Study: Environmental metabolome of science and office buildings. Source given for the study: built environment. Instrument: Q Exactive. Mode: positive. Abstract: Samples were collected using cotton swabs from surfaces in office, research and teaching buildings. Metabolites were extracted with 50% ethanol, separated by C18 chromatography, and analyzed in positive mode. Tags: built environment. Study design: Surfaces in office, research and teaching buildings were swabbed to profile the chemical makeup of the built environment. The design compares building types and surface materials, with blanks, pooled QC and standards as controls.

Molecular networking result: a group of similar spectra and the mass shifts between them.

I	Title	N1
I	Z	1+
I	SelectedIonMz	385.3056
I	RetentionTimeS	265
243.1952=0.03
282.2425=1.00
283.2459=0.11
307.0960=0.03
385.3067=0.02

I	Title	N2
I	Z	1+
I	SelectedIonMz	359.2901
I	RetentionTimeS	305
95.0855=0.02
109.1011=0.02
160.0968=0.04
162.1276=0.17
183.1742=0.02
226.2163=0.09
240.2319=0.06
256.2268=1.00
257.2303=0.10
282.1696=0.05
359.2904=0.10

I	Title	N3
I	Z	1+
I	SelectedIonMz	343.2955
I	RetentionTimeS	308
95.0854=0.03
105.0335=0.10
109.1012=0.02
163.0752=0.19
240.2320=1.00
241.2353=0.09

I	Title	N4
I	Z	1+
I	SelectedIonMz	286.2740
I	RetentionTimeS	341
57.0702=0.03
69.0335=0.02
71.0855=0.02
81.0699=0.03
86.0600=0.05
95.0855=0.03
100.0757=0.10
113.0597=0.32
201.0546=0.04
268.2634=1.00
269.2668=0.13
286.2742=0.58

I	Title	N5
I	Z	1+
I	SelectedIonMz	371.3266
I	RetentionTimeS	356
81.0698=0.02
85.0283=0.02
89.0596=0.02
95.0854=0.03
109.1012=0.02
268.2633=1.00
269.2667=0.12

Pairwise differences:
N5 vs N3: delta m/z 28.0311, +C2H4
N1 vs N3: delta m/z 42.0101, +C2H2O
N2 vs N3: delta m/z 15.9946, +O
N5 vs N4: delta m/z 85.0526, +C4H7NO

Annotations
N3: Formula C19H39N2O3, ion [M]+. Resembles Lauramidopropyl betaine (C(C(=O)O)[N+](C)(C)CCCNC(=O)CCCCCCCCCCC) but not peak for peak; possibly an isomer. Chain isomers are possible. (Organic acids and derivatives > Carboxylic acids and derivatives)
N5: The ion is C21H43N2O3+.
N1: Likely formula C21H40N2O4 ([M+H]+, ion C21H41N2O4+). Likely class: Carboxylic acids and derivatives.
N2: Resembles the [M+H]+ spectrum of Lauramidopropyl betaine (CCCCCCCCCCCC(=O)NCCC[N+](C)(C)CC(=O)[O-], m/z 343.2955); the precursor differs by +O. Ion C19H39N2O4+, neutral C19H38N2O4. Treat the relationship as a lead only.
N4: Fragments: 268.2634 C17H34NO+, 113.0597 C6H9O2+. Likely formula C17H35NO2 ([M+H]+, ion C17H36NO2+). Confidence 0.92.
